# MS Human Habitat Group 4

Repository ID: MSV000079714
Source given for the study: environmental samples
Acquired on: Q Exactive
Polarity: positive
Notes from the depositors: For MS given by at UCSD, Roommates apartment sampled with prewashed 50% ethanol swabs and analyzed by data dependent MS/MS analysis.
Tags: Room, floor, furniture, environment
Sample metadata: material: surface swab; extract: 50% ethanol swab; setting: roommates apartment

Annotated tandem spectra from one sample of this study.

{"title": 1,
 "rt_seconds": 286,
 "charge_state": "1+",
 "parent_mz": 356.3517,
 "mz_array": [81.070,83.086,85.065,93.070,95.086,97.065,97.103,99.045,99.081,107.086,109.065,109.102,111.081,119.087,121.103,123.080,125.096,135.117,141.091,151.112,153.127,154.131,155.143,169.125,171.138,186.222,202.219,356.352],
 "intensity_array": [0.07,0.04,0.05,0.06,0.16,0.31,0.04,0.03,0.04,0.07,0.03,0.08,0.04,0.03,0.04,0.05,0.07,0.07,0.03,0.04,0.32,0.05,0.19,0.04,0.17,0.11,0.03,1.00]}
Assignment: Composition C22H46NO2+; not identified further.
Peak formulas, by exact mass: 356.352 = C22H46NO2+ (precursor) | 186.222 = C12H28N+ | 171.138 = C10H19O2+ | 155.143 = C10H19O+ | 153.127 = C10H17O+ | 151.112 = C10H15O+ | 141.091 = C8H13O2+ | 135.117 = C10H15+ | 111.081 = C7H11O+ | 109.102 = C8H13+ | 109.065 = C7H9O+ | 107.086 = C8H11+ | 99.081 = C6H11O+ | 99.045 = C5H7O2+ | 97.065 = C6H9O+ | 95.086 = C7H11+ | 93.070 = C7H9+ | 85.065 = C5H9O+ | 83.086 = C6H11+ | 81.070 = C6H9+

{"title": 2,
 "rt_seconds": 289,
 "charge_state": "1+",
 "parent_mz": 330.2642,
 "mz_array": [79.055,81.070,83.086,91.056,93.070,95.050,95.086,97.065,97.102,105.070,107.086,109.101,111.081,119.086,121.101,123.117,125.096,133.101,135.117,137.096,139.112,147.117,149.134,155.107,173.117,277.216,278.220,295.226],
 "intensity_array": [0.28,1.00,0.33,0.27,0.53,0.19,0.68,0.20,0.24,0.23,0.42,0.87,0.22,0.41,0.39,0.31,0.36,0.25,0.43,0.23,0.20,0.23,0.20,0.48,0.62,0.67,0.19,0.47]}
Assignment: Composition C18H36NO4+; not identified further.
Peak formulas, by exact mass: 295.226 = C18H31O3+ | 277.216 = C18H29O2+ | 173.117 = C9H17O3+ | 155.107 = C9H15O2+ | 147.117 = C11H15+ | 139.112 = C9H15O+ | 137.096 = C9H13O+ | 135.117 = C10H15+ | 133.101 = C10H13+ | 123.117 = C9H15+ | 121.101 = C9H13+ | 119.086 = C9H11+ | 111.081 = C7H11O+ | 109.101 = C8H13+ | 107.086 = C8H11+ | 105.070 = C8H9+ | 97.102 = C7H13+ | 97.065 = C6H9O+ | 95.086 = C7H11+ | 95.050 = C6H7O+ | 93.070 = C7H9+ | 83.086 = C6H11+ | 81.070 = C6H9+ | 79.055 = C6H7+

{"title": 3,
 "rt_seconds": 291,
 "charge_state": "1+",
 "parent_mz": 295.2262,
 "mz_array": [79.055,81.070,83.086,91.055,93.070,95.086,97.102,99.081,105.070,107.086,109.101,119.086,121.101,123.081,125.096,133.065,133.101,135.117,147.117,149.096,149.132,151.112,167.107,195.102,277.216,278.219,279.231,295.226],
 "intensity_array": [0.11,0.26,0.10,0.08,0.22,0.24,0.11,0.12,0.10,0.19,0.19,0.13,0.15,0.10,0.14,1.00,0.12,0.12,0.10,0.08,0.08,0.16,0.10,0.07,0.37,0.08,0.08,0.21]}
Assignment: Composition C18H31O3+; not identified further.
Peak formulas, by exact mass: 295.226 = C18H31O3+ (precursor) | 277.216 = C18H29O2+ | 195.102 = C11H15O3+ | 167.107 = C10H15O2+ | 151.112 = C10H15O+ | 149.132 = C11H17+ | 149.096 = C10H13O+ | 147.117 = C11H15+ | 135.117 = C10H15+ | 133.101 = C10H13+ | 133.065 = C9H9O+ | 121.101 = C9H13+ | 119.086 = C9H11+ | 109.101 = C8H13+ | 107.086 = C8H11+ | 105.070 = C8H9+ | 99.081 = C6H11O+ | 97.102 = C7H13+ | 95.086 = C7H11+ | 93.070 = C7H9+ | 91.055 = C7H7+ | 83.086 = C6H11+ | 81.070 = C6H9+ | 79.055 = C6H7+

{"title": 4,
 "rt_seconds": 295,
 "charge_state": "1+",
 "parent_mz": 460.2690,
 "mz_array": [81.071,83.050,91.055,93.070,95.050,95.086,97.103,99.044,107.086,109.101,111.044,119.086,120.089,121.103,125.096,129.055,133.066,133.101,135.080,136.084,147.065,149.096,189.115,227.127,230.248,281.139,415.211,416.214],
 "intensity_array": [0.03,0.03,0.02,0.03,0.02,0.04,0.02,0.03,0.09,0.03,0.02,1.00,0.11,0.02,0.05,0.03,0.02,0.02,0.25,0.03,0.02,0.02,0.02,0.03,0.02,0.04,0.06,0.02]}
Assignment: No annotation.

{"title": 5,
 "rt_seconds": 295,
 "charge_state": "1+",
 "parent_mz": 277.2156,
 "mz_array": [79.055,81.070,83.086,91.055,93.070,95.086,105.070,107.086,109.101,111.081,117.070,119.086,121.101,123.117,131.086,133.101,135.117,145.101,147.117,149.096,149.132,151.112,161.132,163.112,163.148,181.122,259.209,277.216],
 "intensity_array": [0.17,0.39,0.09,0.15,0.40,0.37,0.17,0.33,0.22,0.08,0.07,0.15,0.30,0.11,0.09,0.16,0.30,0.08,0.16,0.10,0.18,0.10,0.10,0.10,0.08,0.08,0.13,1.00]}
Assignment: Composition C18H29O2+; not identified further.
Peak formulas, by exact mass: 277.216 = C18H29O2+ (precursor) | 181.122 = C11H17O2+ | 163.148 = C12H19+ | 163.112 = C11H15O+ | 161.132 = C12H17+ | 151.112 = C10H15O+ | 149.132 = C11H17+ | 149.096 = C10H13O+ | 147.117 = C11H15+ | 145.101 = C11H13+ | 135.117 = C10H15+ | 133.101 = C10H13+ | 131.086 = C10H11+ | 123.117 = C9H15+ | 121.101 = C9H13+ | 119.086 = C9H11+ | 117.070 = C9H9+ | 111.081 = C7H11O+ | 109.101 = C8H13+ | 107.086 = C8H11+ | 105.070 = C8H9+ | 95.086 = C7H11+ | 93.070 = C7H9+ | 91.055 = C7H7+ | 83.086 = C6H11+ | 81.070 = C6H9+ | 79.055 = C6H7+

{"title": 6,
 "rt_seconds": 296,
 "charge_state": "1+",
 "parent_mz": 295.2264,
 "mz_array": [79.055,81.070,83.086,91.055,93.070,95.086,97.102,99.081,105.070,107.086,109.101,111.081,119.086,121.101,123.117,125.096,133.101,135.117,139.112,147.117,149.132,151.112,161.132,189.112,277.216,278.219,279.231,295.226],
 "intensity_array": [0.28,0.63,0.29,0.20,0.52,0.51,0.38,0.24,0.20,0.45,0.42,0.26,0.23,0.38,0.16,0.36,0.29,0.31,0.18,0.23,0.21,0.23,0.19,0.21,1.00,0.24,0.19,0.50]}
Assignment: Composition C18H31O3+; not identified further.
Peak formulas, by exact mass: 295.226 = C18H31O3+ (precursor) | 277.216 = C18H29O2+ | 161.132 = C12H17+ | 151.112 = C10H15O+ | 149.132 = C11H17+ | 147.117 = C11H15+ | 139.112 = C9H15O+ | 135.117 = C10H15+ | 133.101 = C10H13+ | 123.117 = C9H15+ | 121.101 = C9H13+ | 119.086 = C9H11+ | 111.081 = C7H11O+ | 109.101 = C8H13+ | 107.086 = C8H11+ | 105.070 = C8H9+ | 99.081 = C6H11O+ | 97.102 = C7H13+ | 95.086 = C7H11+ | 93.070 = C7H9+ | 91.055 = C7H7+ | 83.086 = C6H11+ | 81.070 = C6H9+ | 79.055 = C6H7+

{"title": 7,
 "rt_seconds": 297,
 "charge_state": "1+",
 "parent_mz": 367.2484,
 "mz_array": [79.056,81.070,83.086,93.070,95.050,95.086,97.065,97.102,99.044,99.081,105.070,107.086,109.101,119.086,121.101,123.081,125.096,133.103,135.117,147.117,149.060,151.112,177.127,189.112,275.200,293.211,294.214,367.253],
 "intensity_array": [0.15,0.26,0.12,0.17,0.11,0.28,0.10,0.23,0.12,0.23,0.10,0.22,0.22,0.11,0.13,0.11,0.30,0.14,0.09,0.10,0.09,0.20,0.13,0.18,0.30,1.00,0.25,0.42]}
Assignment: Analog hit: FA 18:2;O3 | [M+H-H2O]+ | delta +56.0262 | +C3H4O. Ion formula C21H35O5+. The scaffold is a hypothesis.
Peak formulas, by exact mass: 293.211 = C18H29O3+ | 275.200 = C18H27O2+ | 177.127 = C12H17O+ | 151.112 = C10H15O+ | 147.117 = C11H15+ | 135.117 = C10H15+ | 121.101 = C9H13+ | 119.086 = C9H11+ | 109.101 = C8H13+ | 107.086 = C8H11+ | 105.070 = C8H9+ | 97.102 = C7H13+ | 97.065 = C6H9O+ | 95.086 = C7H11+ | 95.050 = C6H7O+ | 93.070 = C7H9+ | 83.086 = C6H11+ | 81.070 = C6H9+

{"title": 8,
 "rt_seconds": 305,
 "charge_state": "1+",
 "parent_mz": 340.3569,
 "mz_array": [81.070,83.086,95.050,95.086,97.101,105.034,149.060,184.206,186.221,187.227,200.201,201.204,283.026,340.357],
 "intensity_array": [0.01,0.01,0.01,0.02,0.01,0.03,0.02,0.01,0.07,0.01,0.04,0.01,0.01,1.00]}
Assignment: Ion C22H46NO+, likely [M]+ of C22H46NO; structure open.
Peak formulas, by exact mass: 340.357 = C22H46NO+ (precursor) | 200.201 = C12H26NO+ | 186.221 = C12H28N+ | 184.206 = C12H26N+ | 97.101 = C7H13+ | 95.086 = C7H11+ | 83.086 = C6H11+ | 81.070 = C6H9+
Ranked candidates for C22H46NO [M]+: CCCCCCCCCC[N+](C)(C)CCCCCCCCC(C)=O (in silico): 20% | something else: 80%

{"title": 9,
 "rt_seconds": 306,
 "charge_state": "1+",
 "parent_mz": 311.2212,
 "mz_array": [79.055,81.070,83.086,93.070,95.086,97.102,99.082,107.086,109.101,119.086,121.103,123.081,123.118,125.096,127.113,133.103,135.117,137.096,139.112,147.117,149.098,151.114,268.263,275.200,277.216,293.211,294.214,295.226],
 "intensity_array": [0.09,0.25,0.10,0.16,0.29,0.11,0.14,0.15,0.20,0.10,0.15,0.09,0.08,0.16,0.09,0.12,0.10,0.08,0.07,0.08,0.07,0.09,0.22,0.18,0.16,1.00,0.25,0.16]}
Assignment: Composition C18H31O4+; not identified further.
Peak formulas, by exact mass: 293.211 = C18H29O3+ | 275.200 = C18H27O2+ | 147.117 = C11H15+ | 139.112 = C9H15O+ | 137.096 = C9H13O+ | 135.117 = C10H15+ | 119.086 = C9H11+ | 109.101 = C8H13+ | 107.086 = C8H11+ | 97.102 = C7H13+ | 95.086 = C7H11+ | 93.070 = C7H9+ | 83.086 = C6H11+ | 81.070 = C6H9+ | 79.055 = C6H7+

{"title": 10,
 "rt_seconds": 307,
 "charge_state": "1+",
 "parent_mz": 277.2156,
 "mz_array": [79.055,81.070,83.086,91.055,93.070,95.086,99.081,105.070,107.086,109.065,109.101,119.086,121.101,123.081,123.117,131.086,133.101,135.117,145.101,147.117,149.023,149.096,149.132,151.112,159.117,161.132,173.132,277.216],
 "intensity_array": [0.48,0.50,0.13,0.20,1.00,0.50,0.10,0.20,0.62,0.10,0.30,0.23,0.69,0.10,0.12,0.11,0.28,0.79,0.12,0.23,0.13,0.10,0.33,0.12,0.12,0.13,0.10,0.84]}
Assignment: Composition C18H29O2+; not identified further.
Peak formulas, by exact mass: 277.216 = C18H29O2+ (precursor) | 173.132 = C13H17+ | 161.132 = C12H17+ | 159.117 = C12H15+ | 151.112 = C10H15O+ | 149.132 = C11H17+ | 149.096 = C10H13O+ | 147.117 = C11H15+ | 145.101 = C11H13+ | 135.117 = C10H15+ | 133.101 = C10H13+ | 131.086 = C10H11+ | 123.117 = C9H15+ | 121.101 = C9H13+ | 119.086 = C9H11+ | 109.101 = C8H13+ | 109.065 = C7H9O+ | 107.086 = C8H11+ | 105.070 = C8H9+ | 99.081 = C6H11O+ | 95.086 = C7H11+ | 93.070 = C7H9+ | 91.055 = C7H7+ | 83.086 = C6H11+ | 81.070 = C6H9+ | 79.055 = C6H7+

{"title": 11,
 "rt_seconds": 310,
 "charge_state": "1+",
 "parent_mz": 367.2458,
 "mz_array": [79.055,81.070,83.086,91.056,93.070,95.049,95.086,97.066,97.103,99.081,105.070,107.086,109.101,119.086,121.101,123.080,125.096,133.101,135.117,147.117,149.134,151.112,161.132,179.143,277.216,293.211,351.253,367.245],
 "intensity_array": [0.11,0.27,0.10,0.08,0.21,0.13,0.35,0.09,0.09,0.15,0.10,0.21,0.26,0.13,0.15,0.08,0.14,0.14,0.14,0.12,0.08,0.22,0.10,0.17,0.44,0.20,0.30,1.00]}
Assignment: No annotation.

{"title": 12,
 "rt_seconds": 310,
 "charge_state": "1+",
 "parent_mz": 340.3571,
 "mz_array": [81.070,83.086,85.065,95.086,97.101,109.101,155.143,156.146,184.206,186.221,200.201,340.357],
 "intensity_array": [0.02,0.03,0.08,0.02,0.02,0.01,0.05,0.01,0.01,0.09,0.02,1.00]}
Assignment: Ion C22H46NO+, likely [M]+ of C22H46NO; structure open.
Peak formulas, by exact mass: 340.357 = C22H46NO+ (precursor) | 200.201 = C12H26NO+ | 186.221 = C12H28N+ | 184.206 = C12H26N+ | 155.143 = C10H19O+ | 109.101 = C8H13+ | 97.101 = C7H13+ | 95.086 = C7H11+ | 85.065 = C5H9O+ | 83.086 = C6H11+ | 81.070 = C6H9+
Ranked candidates for C22H46NO [M]+: CCCCCCCCCC[N+](C)(C)CCCCCCCCC(C)=O (in silico): 19% | something else: 81%

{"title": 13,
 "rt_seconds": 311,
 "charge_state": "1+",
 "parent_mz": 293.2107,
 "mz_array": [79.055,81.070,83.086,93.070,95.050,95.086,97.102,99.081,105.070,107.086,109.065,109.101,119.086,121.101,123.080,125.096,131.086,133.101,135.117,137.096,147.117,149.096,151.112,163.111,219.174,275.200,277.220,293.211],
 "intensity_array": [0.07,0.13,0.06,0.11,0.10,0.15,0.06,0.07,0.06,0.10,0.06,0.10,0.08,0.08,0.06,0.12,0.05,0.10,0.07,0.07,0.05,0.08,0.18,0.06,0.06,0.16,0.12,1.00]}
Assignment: Composition C18H29O3+; not identified further. Likely class: Fatty Acyls.
Peak formulas, by exact mass: 293.211 = C18H29O3+ (precursor) | 275.200 = C18H27O2+ | 219.174 = C15H23O+ | 163.111 = C11H15O+ | 151.112 = C10H15O+ | 149.096 = C10H13O+ | 147.117 = C11H15+ | 137.096 = C9H13O+ | 135.117 = C10H15+ | 133.101 = C10H13+ | 131.086 = C10H11+ | 121.101 = C9H13+ | 119.086 = C9H11+ | 109.101 = C8H13+ | 109.065 = C7H9O+ | 107.086 = C8H11+ | 105.070 = C8H9+ | 99.081 = C6H11O+ | 97.102 = C7H13+ | 95.086 = C7H11+ | 95.050 = C6H7O+ | 93.070 = C7H9+ | 83.086 = C6H11+ | 81.070 = C6H9+ | 79.055 = C6H7+

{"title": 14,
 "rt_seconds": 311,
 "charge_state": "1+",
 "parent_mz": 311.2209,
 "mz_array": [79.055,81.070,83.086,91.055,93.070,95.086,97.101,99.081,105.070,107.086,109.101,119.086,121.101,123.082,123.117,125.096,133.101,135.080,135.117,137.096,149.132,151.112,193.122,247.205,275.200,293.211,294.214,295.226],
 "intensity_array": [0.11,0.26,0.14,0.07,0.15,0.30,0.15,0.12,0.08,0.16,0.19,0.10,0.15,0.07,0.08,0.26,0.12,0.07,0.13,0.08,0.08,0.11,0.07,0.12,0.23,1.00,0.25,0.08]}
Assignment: Composition C18H31O4+; not identified further.
Peak formulas, by exact mass: 293.211 = C18H29O3+ | 275.200 = C18H27O2+ | 247.205 = C17H27O+ | 193.122 = C12H17O2+ | 151.112 = C10H15O+ | 149.132 = C11H17+ | 137.096 = C9H13O+ | 135.117 = C10H15+ | 135.080 = C9H11O+ | 133.101 = C10H13+ | 123.117 = C9H15+ | 121.101 = C9H13+ | 119.086 = C9H11+ | 109.101 = C8H13+ | 107.086 = C8H11+ | 105.070 = C8H9+ | 99.081 = C6H11O+ | 97.101 = C7H13+ | 95.086 = C7H11+ | 93.070 = C7H9+ | 91.055 = C7H7+ | 83.086 = C6H11+ | 81.070 = C6H9+ | 79.055 = C6H7+

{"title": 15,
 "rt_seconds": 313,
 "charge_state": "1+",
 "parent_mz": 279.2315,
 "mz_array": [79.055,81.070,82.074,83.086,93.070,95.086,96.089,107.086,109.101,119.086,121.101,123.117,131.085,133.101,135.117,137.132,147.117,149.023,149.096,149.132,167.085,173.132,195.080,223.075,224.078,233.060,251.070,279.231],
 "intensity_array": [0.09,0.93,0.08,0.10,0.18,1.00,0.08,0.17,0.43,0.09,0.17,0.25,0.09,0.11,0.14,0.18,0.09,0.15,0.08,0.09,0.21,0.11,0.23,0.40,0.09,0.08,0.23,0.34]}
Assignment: Composition C18H31O2+; not identified further.
Peak formulas, by exact mass: 279.231 = C18H31O2+ (precursor) | 149.132 = C11H17+ | 149.096 = C10H13O+ | 147.117 = C11H15+ | 137.132 = C10H17+ | 135.117 = C10H15+ | 133.101 = C10H13+ | 131.085 = C10H11+ | 123.117 = C9H15+ | 121.101 = C9H13+ | 119.086 = C9H11+ | 109.101 = C8H13+ | 107.086 = C8H11+ | 95.086 = C7H11+ | 93.070 = C7H9+ | 83.086 = C6H11+ | 81.070 = C6H9+ | 79.055 = C6H7+

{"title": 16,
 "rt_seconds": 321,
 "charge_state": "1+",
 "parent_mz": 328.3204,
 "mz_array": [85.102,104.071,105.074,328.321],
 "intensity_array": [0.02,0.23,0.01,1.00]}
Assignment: Composition C20H42NO2+; not identified further.
Peak formulas, by exact mass: 328.321 = C20H42NO2+ (precursor) | 104.071 = C4H10NO2+ | 85.102 = C6H13+
Ranked candidates for C20H41NO2 [M+H]+: carboxymethyl-hexadecyl-dimethylazanium, CCCCCCCCCCCCCCCC[N+](C)(C)CC(=O)[O-]: 43% | something else: 57%

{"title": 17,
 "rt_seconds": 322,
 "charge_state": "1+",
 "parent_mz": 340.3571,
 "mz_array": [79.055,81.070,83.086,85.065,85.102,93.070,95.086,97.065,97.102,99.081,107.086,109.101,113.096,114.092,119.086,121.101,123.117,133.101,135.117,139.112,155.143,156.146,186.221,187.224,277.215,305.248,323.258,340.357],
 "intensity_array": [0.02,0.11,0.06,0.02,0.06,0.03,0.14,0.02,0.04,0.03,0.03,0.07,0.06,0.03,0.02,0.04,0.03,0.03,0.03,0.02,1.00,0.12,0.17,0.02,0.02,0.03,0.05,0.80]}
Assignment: Composition C22H46NO+; not identified further.
Peak formulas, by exact mass: 340.357 = C22H46NO+ (precursor) | 186.221 = C12H28N+ | 155.143 = C10H19O+ | 121.101 = C9H13+ | 113.096 = C7H13O+ | 109.101 = C8H13+ | 95.086 = C7H11+ | 85.102 = C6H13+ | 83.086 = C6H11+ | 81.070 = C6H9+

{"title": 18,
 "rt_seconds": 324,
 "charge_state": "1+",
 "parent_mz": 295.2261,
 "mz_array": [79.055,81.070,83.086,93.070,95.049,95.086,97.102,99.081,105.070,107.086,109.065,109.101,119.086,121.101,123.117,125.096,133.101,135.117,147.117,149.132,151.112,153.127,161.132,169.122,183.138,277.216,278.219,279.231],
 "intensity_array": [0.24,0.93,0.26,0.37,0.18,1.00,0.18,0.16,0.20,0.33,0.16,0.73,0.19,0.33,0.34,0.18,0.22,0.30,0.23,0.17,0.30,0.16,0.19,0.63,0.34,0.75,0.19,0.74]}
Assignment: Ion C18H31O3+, likely [M+H]+ of C18H30O3; structure open.
Peak formulas, by exact mass: 277.216 = C18H29O2+ | 183.138 = C11H19O2+ | 169.122 = C10H17O2+ | 161.132 = C12H17+ | 153.127 = C10H17O+ | 151.112 = C10H15O+ | 149.132 = C11H17+ | 147.117 = C11H15+ | 135.117 = C10H15+ | 133.101 = C10H13+ | 123.117 = C9H15+ | 121.101 = C9H13+ | 119.086 = C9H11+ | 109.101 = C8H13+ | 109.065 = C7H9O+ | 107.086 = C8H11+ | 105.070 = C8H9+ | 99.081 = C6H11O+ | 97.102 = C7H13+ | 95.086 = C7H11+ | 95.049 = C6H7O+ | 93.070 = C7H9+ | 83.086 = C6H11+ | 81.070 = C6H9+ | 79.055 = C6H7+

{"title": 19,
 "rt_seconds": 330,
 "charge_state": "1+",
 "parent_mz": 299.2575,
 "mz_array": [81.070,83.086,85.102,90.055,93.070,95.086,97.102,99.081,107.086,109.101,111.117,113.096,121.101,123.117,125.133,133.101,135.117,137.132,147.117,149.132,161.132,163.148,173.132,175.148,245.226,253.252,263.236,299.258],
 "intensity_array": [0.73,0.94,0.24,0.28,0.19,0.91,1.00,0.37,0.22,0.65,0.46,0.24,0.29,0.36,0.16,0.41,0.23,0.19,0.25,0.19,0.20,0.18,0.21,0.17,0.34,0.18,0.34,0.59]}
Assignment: Composition C18H35O3+; not identified further.
Peak formulas, by exact mass: 299.258 = C18H35O3+ (precursor) | 263.236 = C18H31O+ | 253.252 = C17H33O+ | 245.226 = C18H29+ | 163.148 = C12H19+ | 161.132 = C12H17+ | 149.132 = C11H17+ | 147.117 = C11H15+ | 137.132 = C10H17+ | 135.117 = C10H15+ | 133.101 = C10H13+ | 125.133 = C9H17+ | 123.117 = C9H15+ | 121.101 = C9H13+ | 113.096 = C7H13O+ | 111.117 = C8H15+ | 109.101 = C8H13+ | 107.086 = C8H11+ | 99.081 = C6H11O+ | 97.102 = C7H13+ | 95.086 = C7H11+ | 93.070 = C7H9+ | 85.102 = C6H13+ | 83.086 = C6H11+ | 81.070 = C6H9+

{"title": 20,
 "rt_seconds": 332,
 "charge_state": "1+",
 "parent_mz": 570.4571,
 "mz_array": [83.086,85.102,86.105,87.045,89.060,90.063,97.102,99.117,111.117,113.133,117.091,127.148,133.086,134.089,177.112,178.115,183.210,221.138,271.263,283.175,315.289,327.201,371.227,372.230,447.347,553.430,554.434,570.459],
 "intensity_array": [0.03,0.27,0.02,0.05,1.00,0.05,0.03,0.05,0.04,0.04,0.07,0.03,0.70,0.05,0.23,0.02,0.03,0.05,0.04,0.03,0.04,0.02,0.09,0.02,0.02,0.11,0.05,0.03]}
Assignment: Level 3: related to the [M+NH4]+ ion of Polidocanol, CCCCCCCCCCCCOCCOCCOCCOCCOCCOCCOCCOCCOCCO, with -CH2O (-30.0106 Da). Likely C29H60O9, observed as [M+NH4]+. The formula is firmer than the structure.
Peak formulas, by exact mass: 570.459 = C29H64NO9+ (precursor) | 553.430 = C29H61O9+ | 371.227 = C16H35O9+ | 327.201 = C14H31O8+ | 283.175 = C12H27O7+ | 271.263 = C17H35O2+ | 221.138 = C10H21O5+ | 183.210 = C13H27+ | 177.112 = C8H17O4+ | 133.086 = C6H13O3+ | 127.148 = C9H19+ | 117.091 = C6H13O2+ | 113.133 = C8H17+ | 111.117 = C8H15+ | 99.117 = C7H15+ | 97.102 = C7H13+ | 89.060 = C4H9O2+ | 87.045 = C4H7O2+ | 85.102 = C6H13+ | 83.086 = C6H11+
